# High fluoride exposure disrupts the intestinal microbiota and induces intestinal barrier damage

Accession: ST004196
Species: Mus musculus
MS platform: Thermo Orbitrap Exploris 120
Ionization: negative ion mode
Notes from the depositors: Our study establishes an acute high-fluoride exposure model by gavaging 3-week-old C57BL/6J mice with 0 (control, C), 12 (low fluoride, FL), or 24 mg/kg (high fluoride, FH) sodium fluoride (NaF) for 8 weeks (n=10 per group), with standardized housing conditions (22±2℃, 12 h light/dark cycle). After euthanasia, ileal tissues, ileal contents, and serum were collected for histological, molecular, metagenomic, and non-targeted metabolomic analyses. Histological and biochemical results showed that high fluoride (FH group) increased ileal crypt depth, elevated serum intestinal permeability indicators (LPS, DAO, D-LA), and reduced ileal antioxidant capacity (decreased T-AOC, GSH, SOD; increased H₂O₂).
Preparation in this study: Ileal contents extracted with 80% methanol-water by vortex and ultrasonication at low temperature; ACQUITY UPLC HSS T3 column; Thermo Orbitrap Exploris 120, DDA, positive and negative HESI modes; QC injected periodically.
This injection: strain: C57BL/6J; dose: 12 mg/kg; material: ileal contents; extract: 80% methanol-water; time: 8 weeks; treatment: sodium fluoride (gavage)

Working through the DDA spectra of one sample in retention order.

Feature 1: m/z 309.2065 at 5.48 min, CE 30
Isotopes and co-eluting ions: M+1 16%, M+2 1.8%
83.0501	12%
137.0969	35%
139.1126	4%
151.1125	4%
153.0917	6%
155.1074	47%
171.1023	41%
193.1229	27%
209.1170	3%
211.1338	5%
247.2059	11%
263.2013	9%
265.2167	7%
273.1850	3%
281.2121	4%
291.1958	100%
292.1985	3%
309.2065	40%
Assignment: Ion formula C18H29O4-; adduct and structure open.
Annotated peaks: 309.2065: C18H29O4- precursor; 291.1958: C18H27O3- loss of H2O; 265.2167: C17H29O2- loss of CO2; 263.2013: C17H27O2- loss of CH2O2; 247.2059: C17H27O- loss of CH2O3; 211.1338: C12H19O3- loss of C6H10O; 193.1229: C12H17O2-; 171.1023: C9H15O3-; 155.1074: C9H15O2-; 153.0917: C9H13O2-; 151.1125: C10H15O-; 139.1126: C9H15O-; 137.0969: C9H13O-; 83.0501: C5H7O-

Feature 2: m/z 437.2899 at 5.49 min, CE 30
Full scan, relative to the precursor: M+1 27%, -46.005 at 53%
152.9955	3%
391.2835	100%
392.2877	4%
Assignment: Ion formula C25H41O6-; adduct and structure open. Class: Steroids and steroid derivatives.
Annotated peaks: 391.2835: C24H39O4- loss of CH2O2

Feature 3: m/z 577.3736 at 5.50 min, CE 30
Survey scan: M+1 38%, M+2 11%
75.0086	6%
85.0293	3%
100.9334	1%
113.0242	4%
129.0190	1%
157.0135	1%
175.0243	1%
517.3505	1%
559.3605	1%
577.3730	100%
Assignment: Ion C33H53O8-, likely [M-H]- of C33H54O8; structure open. Class: Steroids and steroid derivatives.
Annotated peaks: 577.3730: C33H53O8- precursor; 175.0243: C6H7O6-; 157.0135: C6H5O5-; 129.0190: C5H5O4-; 113.0242: C5H5O3-; 85.0293: C4H5O2-; 75.0086: C2H3O3-
Structure candidates for C33H54O8 [M-H]-, most likely first: CC(C)CC(=O)CC(C)C1CCC2C3CCC4CC(OC5OC(C(=O)O)C(O)C(O)C5O)CCC4(C)C3CCC12C: 0.05; CC(CCCC(C)(C)O)C1CCC2C3CC=C4CC(OC5OC(C(=O)O)C(O)C(O)C5O)CCC4(C)C3CCC12C (in silico): 0.05; none of these: 0.90

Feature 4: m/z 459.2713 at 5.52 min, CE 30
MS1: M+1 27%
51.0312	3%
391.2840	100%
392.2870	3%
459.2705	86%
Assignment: Ion formula C25H40NaO6-; adduct and structure open. This ion alone may not settle the call.
Annotated peaks: 459.2705: C25H40NaO6- precursor; 391.2840: C24H39O4- loss of CHNaO2

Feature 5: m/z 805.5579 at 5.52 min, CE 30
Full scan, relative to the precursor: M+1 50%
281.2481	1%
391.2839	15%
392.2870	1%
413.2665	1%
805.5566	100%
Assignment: Ion formula C48H78NaO8-; adduct and structure open. This ion alone may not settle the call.
Annotated peaks: 805.5566: C48H78NaO8- precursor; 413.2665: C24H38NaO4-; 391.2839: C24H39O4-

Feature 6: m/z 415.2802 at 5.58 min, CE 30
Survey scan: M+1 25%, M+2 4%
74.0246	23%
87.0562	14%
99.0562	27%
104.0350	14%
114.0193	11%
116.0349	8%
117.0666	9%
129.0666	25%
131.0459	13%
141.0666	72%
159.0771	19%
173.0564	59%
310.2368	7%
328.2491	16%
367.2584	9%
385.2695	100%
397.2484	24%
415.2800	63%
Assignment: Ion C21H39N2O6-, likely [M-H]- of C21H40N2O6; structure open. Class: Carboxylic acids and derivatives.
Annotated peaks: 415.2800: C21H39N2O6- precursor; 385.2695: C20H37N2O5- loss of CH2O; 367.2584: C20H35N2O4- loss of CH4O2; 328.2491: C18H34NO4- loss of C3H5NO2; 173.0564: C6H9N2O4-; 159.0771: C6H11N2O3-; 141.0666: C6H9N2O2-; 131.0459: C4H7N2O3-; 129.0666: C5H9N2O2-; 117.0666: C4H9N2O2-; 116.0349: C4H6NO3-; 114.0193: C4H4NO3-; 104.0350: C3H6NO3-; 99.0562: C4H7N2O-; 87.0562: C3H7N2O-; 74.0246: C2H4NO2-
Structure candidates for C21H40N2O6 [M-H]-, most likely first: CCCCCCCCCCCCCC(O)CC(=O)NCC(=O)NC(CO)C(=O)O (in silico): 0.15; CC(C)CCCCCCCCCCC(O)CC(=O)NCC(=O)NC(CO)C(=O)O (in silico): 0.03; none of these: 0.82

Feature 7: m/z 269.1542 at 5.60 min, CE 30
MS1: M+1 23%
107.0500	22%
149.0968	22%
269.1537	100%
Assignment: Ion C18H21O2-, likely [M-H]- of C18H22O2; structure open. Class: Benzene and substituted derivatives.
Annotated peaks: 269.1537: C18H21O2- precursor; 149.0968: C10H13O-; 107.0500: C7H7O-

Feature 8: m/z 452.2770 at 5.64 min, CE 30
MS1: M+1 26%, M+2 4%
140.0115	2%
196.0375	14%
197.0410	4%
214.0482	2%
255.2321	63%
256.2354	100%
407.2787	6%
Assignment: Level 3: LPE 16:0 | C21H44NO7P | [M-H]-.
Annotated peaks: 255.2321: C16H31O2-; 196.0375: C5H11NO5P-

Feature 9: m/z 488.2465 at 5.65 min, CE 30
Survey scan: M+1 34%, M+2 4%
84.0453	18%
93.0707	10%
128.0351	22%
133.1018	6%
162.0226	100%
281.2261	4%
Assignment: Ion C27H38NO5S-, likely [M-H]- of C27H39NO5S; structure open.
Annotated peaks: 281.2261: C21H29-; 162.0226: C5H8NO3S-; 133.1018: C10H13-; 128.0351: C5H6NO3-; 93.0707: C7H9-; 84.0453: C4H6NO-
Structure candidates for C27H39NO5S [M-H]-, most likely first: CCC=CCC=CCC=CCC=CCC=CCC=CC(CC(=O)O)SCC(NC(C)=O)C(=O)O (in silico): 0.15; CCC=CCC=CCC=CCC=CCC=CC=CC(CCC(=O)O)SCC(NC(C)=O)C(=O)O (in silico): 0.03; none of these: 0.82

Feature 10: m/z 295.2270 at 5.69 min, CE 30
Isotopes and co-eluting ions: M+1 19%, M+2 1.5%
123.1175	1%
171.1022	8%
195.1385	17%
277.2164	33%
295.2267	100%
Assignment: Ion formula C18H31O3-; adduct and structure open. Class: Fatty Acyls. May be an in-source fragment.
Annotated peaks: 295.2267: C18H31O3- precursor; 277.2164: C18H29O2- loss of H2O; 195.1385: C12H19O2-; 171.1022: C9H15O3-

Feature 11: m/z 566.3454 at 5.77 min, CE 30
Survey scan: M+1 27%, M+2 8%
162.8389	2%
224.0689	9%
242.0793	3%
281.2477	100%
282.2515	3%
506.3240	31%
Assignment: Level 3: LPC 18:1 | C26H52NO7P | [M+HCOO]-.
Annotated peaks: 506.3240: C25H49NO7P- loss of C2H4O2; 281.2477: C18H33O2-; 224.0689: C7H15NO5P-

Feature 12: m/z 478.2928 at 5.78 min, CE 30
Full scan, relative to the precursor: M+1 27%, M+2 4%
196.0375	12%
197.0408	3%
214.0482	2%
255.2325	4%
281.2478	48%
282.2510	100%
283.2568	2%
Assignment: Lipid: LPE 18:1 (C23H46NO7P, [M-H]-).
Annotated peaks: 281.2478: C18H33O2-; 255.2325: C16H31O2-; 196.0375: C5H11NO5P-

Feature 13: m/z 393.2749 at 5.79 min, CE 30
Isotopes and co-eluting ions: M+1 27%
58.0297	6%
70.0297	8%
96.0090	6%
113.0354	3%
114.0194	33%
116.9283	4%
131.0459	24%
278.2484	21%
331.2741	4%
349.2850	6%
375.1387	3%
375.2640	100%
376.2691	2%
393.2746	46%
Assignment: Ion formula C22H37N2O4-; adduct and structure open. Class: Carboxylic acids and derivatives.
Annotated peaks: 393.2746: C22H37N2O4- precursor; 375.2640: C22H35N2O3- loss of H2O; 349.2850: C21H37N2O2- loss of CO2; 278.2484: C18H32NO-; 131.0459: C4H7N2O3-; 114.0194: C4H4NO3-; 96.0090: C4H2NO2-; 70.0297: C3H4NO-; 58.0297: C2H4NO-

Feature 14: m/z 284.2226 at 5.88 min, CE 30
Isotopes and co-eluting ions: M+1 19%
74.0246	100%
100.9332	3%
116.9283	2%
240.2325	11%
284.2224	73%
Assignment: Gly-C14:0, CCCCCCCCCCCCCC(=O)NCC(=O)O or a close isomer (C16H31NO3, [M-H]-). Class: Carboxylic acids and derivatives.
Annotated peaks: 284.2224: C16H30NO3- precursor; 240.2325: C15H30NO- loss of CO2; 74.0246: C2H4NO2-
Structure candidates for C16H31NO3 [M-H]-, most likely first: Gly-C14:0, CCCCCCCCCCCCCC(=O)NCC(=O)O: 0.97; none of these: 0.03

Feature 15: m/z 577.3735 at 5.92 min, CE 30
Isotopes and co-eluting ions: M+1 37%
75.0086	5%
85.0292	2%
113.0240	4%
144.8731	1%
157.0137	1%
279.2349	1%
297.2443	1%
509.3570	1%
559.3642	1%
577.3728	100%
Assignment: Ion C33H53O8-, likely [M-H]- of C33H54O8; structure open. Class: Steroids and steroid derivatives.
Annotated peaks: 577.3728: C33H53O8- precursor; 559.3642: C33H51O7- loss of H2O; 157.0137: C6H5O5-; 113.0240: C5H5O3-; 85.0292: C4H5O2-; 75.0086: C2H3O3-
Structure candidates for C33H54O8 [M-H]-, most likely first: CC(C)CC(=O)CC(C)C1CCC2C3CCC4CC(OC5OC(C(=O)O)C(O)C(O)C5O)CCC4(C)C3CCC12C: 0.05; CC(CCCC(C)(C)O)C1CCC2C3CC=C4CC(OC5OC(C(=O)O)C(O)C(O)C5O)CCC4(C)C3CCC12C (in silico): 0.05; none of these: 0.90

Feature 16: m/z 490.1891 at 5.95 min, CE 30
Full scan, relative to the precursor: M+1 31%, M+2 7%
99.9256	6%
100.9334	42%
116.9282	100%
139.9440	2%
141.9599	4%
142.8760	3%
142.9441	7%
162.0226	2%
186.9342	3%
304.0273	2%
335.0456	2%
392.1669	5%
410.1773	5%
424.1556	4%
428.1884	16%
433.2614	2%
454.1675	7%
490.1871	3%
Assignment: Unassigned.

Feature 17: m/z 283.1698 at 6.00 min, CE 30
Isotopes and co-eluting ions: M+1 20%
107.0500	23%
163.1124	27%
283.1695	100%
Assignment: Ion C19H23O2-, likely [M-H]- of C19H24O2; structure open. Class: Benzene and substituted derivatives.
Annotated peaks: 283.1695: C19H23O2- precursor; 163.1124: C11H15O-; 107.0500: C7H7O-
Structure candidates for C19H24O2 [M-H]-, most likely first: Cc1ccc(O)c(Cc2cc(C)cc(C(C)(C)C)c2O)c1: 0.47; none of these: 0.53

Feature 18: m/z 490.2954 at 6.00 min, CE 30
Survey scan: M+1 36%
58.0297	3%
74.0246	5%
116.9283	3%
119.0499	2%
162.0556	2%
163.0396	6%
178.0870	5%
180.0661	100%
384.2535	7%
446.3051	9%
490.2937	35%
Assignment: Ion C31H40NO4-, likely [M-H]- of C31H41NO4; structure open. Class: Carboxylic acids and derivatives.
Annotated peaks: 490.2937: C31H40NO4- precursor; 446.3051: C30H40NO2- loss of CO2; 384.2535: C24H34NO3-; 180.0661: C9H10NO3-; 178.0870: C10H12NO2-; 163.0396: C9H7O3-; 74.0246: C2H4NO2-

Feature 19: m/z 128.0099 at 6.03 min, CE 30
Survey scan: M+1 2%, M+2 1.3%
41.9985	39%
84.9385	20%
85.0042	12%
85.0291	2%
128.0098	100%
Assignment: Ion formula C3H2N3O3-; adduct and structure open.
Annotated peaks: 128.0098: C3H2N3O3- precursor; 85.0042: C2HN2O2- loss of HNCO; 41.9985: CNO- loss of C2H2N2O2

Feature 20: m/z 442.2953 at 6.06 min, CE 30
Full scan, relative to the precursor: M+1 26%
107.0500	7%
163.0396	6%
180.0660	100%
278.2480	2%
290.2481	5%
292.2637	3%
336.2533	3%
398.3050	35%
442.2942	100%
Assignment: Ion formula C27H40NO4-; adduct and structure open. Class: Carboxylic acids and derivatives.
Annotated peaks: 442.2942: C27H40NO4- precursor; 398.3050: C26H40NO2- loss of CO2; 290.2481: C19H32NO-; 180.0660: C9H10NO3-; 163.0396: C9H7O3-; 107.0500: C7H7O-

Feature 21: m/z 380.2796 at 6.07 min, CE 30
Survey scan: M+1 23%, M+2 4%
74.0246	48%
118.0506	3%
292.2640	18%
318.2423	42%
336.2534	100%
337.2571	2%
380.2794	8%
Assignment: Ion formula C22H38NO4-; adduct and structure open. Class: Carboxylic acids and derivatives. May be an in-source fragment.
Annotated peaks: 380.2794: C22H38NO4- precursor; 336.2534: C20H34NO3- loss of C2H4O; 318.2423: C20H32NO2- loss of C2H6O2; 292.2640: C19H34NO- loss of C3H4O3; 74.0246: C2H4NO2-

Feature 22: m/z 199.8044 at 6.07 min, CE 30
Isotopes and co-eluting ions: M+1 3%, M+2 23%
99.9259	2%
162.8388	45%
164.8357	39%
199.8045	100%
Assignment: No annotation.

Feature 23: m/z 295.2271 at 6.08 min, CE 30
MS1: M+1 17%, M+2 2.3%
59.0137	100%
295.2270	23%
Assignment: Ion formula C18H31O3-; adduct and structure open.
Annotated peaks: 295.2270: C18H31O3- precursor; 59.0137: C2H3O2-

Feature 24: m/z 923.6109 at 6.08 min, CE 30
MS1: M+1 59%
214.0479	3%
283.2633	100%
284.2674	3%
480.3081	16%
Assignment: Unknown.

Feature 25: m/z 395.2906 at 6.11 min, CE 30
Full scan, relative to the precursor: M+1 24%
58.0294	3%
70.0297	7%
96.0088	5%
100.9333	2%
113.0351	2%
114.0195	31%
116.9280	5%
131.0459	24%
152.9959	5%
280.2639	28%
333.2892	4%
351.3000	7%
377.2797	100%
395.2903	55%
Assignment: Ion formula C22H39N2O4-; adduct and structure open. Class: Carboxylic acids and derivatives.
Annotated peaks: 395.2903: C22H39N2O4- precursor; 377.2797: C22H37N2O3- loss of H2O; 351.3000: C21H39N2O2- loss of CO2; 280.2639: C18H34NO-; 131.0459: C4H7N2O3-; 114.0195: C4H4NO3-; 96.0088: C4H2NO2-; 70.0297: C3H4NO-

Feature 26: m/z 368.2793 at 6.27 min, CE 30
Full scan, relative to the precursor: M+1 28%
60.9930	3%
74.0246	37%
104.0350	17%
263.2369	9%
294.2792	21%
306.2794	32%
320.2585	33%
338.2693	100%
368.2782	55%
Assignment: Ion C21H38NO4-, likely [M-H]- of C21H39NO4; structure open. Class: Carboxylic acids and derivatives.
Annotated peaks: 368.2782: C21H38NO4- precursor; 338.2693: C20H36NO3- loss of CH2O; 320.2585: C20H34NO2- loss of CH4O2; 306.2794: C20H36NO- loss of CH2O3; 294.2792: C19H36NO- loss of C2H2O3; 263.2369: C18H31O-; 104.0350: C3H6NO3-; 74.0246: C2H4NO2-

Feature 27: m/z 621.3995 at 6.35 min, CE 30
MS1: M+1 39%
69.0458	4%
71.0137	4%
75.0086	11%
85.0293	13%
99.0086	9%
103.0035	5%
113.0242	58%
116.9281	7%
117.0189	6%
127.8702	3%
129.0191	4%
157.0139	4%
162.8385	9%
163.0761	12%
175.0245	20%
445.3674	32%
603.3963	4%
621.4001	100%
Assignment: Ion formula C35H57O9-; adduct and structure open.
Annotated peaks: 621.4001: C35H57O9- precursor; 445.3674: C29H49O3-; 175.0245: C6H7O6-; 163.0761: C10H11O2-; 157.0139: C6H5O5-; 129.0191: C5H5O4-; 117.0189: C4H5O4-; 113.0242: C5H5O3-; 103.0035: C3H3O4-; 99.0086: C4H3O3-; 85.0293: C4H5O2-; 75.0086: C2H3O3-; 71.0137: C3H3O2-

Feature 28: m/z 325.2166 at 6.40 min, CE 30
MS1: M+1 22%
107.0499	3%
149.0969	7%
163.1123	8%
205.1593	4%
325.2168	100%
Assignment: Ion C22H29O2-, likely [M-H]- of C22H30O2; structure open. Class: Benzene and substituted derivatives.
Annotated peaks: 325.2168: C22H29O2- precursor; 205.1593: C14H21O-; 163.1123: C11H15O-; 149.0969: C10H13O-; 107.0499: C7H7O-
Structure candidates for C22H30O2 [M-H]-, most likely first: Cc1cc(Cc2cc(C)cc(C(C)(C)C)c2O)c(O)c(C(C)C)c1: 0.15; 2,4-ditert-butyl-6-[(2-hydroxy-5-methylphenyl)methyl]phenol, Cc1ccc(O)c(Cc2cc(C(C)(C)C)cc(C(C)(C)C)c2O)c1: 0.06; 2,6-ditert-butyl-4-[(2-hydroxy-5-methylphenyl)methyl]phenol, Cc1ccc(O)c(Cc2cc(C(C)(C)C)c(O)c(C(C)(C)C)c2)c1: 0.03; none of these: 0.76

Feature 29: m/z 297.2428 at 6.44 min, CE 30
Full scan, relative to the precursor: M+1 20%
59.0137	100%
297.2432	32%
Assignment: Ion formula C18H33O3-; adduct and structure open. May be an in-source fragment.
Annotated peaks: 297.2432: C18H33O3- precursor; 59.0137: C2H3O2-
